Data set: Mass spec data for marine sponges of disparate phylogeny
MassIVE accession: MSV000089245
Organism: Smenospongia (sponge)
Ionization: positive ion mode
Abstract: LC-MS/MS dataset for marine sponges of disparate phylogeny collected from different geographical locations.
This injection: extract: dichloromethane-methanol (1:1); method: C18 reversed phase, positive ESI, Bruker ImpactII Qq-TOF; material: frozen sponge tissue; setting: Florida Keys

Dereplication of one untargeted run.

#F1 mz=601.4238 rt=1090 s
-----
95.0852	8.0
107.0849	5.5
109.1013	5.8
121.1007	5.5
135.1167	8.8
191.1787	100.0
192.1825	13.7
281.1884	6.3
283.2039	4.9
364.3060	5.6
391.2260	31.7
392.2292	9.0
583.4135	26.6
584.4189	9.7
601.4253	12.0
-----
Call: The ion is C40H57O4+. Class: Prenol lipids. Confidence 0.99.

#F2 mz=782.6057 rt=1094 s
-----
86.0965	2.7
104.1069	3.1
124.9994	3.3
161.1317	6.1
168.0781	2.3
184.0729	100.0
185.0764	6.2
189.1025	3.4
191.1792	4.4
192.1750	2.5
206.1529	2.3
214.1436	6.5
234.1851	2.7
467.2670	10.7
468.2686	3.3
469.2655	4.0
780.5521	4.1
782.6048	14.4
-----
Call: Peaks explained: 214.1436 C11H20NO3+, 184.0729 C5H15NO4P+, 161.1317 C12H17+. The ion is C45H85NO7P+. Class: Glycerophospholipids. Confidence 0.96.

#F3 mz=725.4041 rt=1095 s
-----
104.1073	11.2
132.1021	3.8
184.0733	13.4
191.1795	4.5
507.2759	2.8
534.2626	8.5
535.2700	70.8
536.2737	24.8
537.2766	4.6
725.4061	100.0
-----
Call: No annotation.

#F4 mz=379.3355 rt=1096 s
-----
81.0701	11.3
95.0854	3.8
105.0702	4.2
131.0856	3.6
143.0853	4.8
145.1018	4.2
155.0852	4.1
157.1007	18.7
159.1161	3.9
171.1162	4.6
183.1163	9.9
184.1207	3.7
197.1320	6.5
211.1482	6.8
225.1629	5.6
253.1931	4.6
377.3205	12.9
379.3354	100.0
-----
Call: Assigned ions: 211.1482 C16H19+, 183.1163 C14H15+, 157.1007 C12H13+, 81.0701 C6H9+. The ion is C28H43+. Class: Steroids and steroid derivatives. Confidence 0.92.

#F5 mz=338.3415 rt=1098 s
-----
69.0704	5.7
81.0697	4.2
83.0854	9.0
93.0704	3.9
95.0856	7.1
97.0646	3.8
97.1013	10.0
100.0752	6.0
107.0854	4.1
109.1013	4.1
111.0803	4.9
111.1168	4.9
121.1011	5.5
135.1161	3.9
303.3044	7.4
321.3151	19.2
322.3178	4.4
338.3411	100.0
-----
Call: Ion C22H44NO+, likely [M+H]+ of C22H43NO; structure open. Class: Fatty Acyls. Confidence 0.97.

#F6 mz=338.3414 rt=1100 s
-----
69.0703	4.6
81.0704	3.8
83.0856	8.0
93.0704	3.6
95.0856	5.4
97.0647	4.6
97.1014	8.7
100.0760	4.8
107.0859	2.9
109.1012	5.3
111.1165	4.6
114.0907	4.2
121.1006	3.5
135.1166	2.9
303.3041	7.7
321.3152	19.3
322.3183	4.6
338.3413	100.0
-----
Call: [M+H]+ of FA 22:1 amide, C22H43NO. Confidence 0.94.

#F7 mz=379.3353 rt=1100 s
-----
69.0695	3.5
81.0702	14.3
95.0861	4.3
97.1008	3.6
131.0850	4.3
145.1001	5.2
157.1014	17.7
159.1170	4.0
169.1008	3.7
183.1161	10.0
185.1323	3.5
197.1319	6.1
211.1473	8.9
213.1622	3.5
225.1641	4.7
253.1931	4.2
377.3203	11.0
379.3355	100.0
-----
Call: The ion is C28H43+. Class: Steroids and steroid derivatives. Confidence 0.92.

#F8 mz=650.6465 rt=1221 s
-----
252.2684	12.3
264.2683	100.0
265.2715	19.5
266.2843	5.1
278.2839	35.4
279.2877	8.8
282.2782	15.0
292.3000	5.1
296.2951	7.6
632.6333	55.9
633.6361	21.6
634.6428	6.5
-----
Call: Peaks explained: 632.6333 C42H82NO2+, 282.2782 C18H36NO+, 278.2839 C19H36N+, 264.2683 C18H34N+. Level 3: Cer 42:1;O2 | C42H83NO3 | [M+H]+. Only the total of carbons and double bonds is known.

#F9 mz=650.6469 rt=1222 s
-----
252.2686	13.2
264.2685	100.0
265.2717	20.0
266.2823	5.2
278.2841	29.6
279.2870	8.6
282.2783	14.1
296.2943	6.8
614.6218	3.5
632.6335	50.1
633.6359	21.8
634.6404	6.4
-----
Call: Lipid: Cer 18:1;O2/24:0 (C42H83NO3, [M+H]+).

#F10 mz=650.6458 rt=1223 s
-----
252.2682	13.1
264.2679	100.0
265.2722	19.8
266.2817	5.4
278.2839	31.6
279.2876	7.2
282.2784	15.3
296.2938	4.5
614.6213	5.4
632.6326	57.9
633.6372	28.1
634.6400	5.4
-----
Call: Fragments: 632.6326 C42H82NO2+, 282.2784 C18H36NO+, 278.2839 C19H36N+, 264.2679 C18H34N+. ceramide; Cer 42:1;O2; C42H83NO3; [M+H]+.

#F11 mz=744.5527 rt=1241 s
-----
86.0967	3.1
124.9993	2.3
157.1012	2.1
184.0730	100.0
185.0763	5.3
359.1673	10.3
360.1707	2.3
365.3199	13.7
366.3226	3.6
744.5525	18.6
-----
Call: The ion is C41H79NO8P+. Class: Glycerophospholipids. Confidence 1.00.

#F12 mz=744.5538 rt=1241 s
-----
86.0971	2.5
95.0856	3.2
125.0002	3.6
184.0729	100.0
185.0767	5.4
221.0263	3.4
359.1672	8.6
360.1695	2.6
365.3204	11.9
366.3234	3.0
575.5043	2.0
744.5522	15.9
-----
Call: The ion is C41H79NO8P+. Class: Glycerophospholipids. Confidence 1.00.

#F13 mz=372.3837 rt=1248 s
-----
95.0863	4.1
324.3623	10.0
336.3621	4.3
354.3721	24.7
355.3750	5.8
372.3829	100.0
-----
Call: Assigned ions: 354.3721 C23H48NO+, 336.3621 C23H46N+, 324.3623 C22H46N+, 95.0863 C7H11+. Ion C23H50NO2+, likely [M+H]+ of C23H49NO2; structure open. Confidence 0.98.

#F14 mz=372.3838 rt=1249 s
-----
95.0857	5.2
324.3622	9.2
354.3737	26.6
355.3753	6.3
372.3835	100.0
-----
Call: Ion C23H50NO2+, likely [M+H]+ of C23H49NO2; structure open. Confidence 0.97.

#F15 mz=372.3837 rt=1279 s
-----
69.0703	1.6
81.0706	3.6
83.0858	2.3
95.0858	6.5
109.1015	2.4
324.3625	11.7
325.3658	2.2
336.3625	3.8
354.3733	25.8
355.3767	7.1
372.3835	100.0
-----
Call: Ion C23H50NO2+, likely [M+H]+ of C23H49NO2; structure open. Confidence 0.99.

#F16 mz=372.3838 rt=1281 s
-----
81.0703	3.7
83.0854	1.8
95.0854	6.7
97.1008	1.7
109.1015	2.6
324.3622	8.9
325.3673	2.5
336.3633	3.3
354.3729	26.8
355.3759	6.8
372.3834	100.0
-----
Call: Ion C23H50NO2+, likely [M+H]+ of C23H49NO2; structure open. Confidence 0.99.

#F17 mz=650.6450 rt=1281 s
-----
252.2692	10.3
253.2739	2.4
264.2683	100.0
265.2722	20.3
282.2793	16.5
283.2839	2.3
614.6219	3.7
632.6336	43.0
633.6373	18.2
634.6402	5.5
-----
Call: Fragments: 632.6336 C42H82NO2+, 282.2793 C18H36NO+, 264.2683 C18H34N+. Fragments are those of a ceramide. Mass fits Cer 18:1;O2/24:0, C42H83NO3, as [M+H]+.

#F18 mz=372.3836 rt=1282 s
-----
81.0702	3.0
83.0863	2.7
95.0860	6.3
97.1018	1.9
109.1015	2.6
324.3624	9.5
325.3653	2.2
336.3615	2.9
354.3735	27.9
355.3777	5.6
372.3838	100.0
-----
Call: Ion C23H50NO2+, likely [M+H]+ of C23H49NO2; structure open. Confidence 0.99.

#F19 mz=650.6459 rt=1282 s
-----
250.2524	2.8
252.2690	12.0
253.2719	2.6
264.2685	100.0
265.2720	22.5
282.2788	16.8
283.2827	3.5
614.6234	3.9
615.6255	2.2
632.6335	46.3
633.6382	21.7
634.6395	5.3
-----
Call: Peaks explained: 632.6335 C42H82NO2+, 282.2788 C18H36NO+, 264.2685 C18H34N+, 252.2690 C17H34N+. ceramide; Cer 18:1;O2/24:0; C42H83NO3; [M+H]+.

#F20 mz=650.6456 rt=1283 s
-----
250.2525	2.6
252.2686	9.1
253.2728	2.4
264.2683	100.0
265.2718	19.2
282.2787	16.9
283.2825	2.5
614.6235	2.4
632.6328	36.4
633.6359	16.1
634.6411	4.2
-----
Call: Level 3: Cer 18:1;O2/24:0 | C42H83NO3 | [M+H]+.

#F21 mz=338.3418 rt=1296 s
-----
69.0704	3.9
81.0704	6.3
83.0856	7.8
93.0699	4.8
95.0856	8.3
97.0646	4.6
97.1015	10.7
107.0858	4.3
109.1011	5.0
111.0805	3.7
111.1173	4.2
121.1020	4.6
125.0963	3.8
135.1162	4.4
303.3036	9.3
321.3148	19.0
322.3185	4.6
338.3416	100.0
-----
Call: Fragment formulas: 321.3148 C22H41O+, 97.1015 C7H13+. The ion is C22H44NO+. Class: Fatty Acyls. Possibly formed in the source. Confidence 1.00.

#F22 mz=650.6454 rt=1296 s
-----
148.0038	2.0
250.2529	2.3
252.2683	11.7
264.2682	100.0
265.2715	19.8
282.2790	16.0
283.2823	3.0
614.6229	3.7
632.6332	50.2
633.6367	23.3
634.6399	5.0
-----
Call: [M+H]+ of Cer 18:1;O2/24:0, C42H83NO3 (rule-based lipid annotation).

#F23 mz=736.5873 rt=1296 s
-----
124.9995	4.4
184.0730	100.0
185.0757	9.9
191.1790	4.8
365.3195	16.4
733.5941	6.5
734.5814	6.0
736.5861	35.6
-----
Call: Not annotated.

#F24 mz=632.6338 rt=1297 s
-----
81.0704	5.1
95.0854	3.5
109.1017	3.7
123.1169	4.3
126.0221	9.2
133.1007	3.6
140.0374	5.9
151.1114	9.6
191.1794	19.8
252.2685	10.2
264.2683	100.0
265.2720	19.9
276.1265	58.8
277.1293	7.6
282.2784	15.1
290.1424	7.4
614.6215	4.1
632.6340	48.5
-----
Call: Ion formula probably C42H82NO2+. Class: Sphingolipids. Confidence 0.83.

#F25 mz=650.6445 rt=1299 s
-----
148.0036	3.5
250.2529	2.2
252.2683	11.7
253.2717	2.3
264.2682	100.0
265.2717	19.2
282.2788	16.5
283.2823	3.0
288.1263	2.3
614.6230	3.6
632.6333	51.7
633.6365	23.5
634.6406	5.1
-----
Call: Cer 18:1;O2/24:0, C42H83NO3, [M+H]+; ceramide by its class-specific fragments.

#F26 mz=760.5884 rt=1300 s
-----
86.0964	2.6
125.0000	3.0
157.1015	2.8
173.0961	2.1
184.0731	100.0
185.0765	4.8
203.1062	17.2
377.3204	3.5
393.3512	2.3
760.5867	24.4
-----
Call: Fragments: 203.1062 C13H15O2+, 184.0731 C5H15NO4P+. Lipid: PC 34:1 (C42H82NO8P, [M+H]+).

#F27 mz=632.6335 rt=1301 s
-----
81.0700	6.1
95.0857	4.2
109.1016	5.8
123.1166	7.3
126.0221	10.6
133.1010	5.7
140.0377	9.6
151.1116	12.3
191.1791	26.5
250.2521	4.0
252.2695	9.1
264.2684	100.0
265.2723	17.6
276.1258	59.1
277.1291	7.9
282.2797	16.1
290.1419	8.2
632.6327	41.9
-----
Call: The ion is C42H82NO2+. Confidence 0.93.

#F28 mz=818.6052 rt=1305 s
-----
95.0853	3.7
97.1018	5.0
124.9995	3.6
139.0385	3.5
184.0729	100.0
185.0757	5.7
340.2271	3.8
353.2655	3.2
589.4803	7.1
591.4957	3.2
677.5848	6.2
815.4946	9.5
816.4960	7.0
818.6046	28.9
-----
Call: The ion is C48H85NO7P+. Class: Glycerophospholipids. Confidence 0.96.

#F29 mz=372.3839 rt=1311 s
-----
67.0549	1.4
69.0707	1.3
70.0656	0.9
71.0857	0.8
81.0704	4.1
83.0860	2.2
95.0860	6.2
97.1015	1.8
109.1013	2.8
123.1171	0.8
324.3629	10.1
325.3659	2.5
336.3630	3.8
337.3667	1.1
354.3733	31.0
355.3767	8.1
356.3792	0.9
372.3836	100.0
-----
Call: Ion C23H50NO2+, likely [M+H]+ of C23H49NO2; structure open. Confidence 0.98.
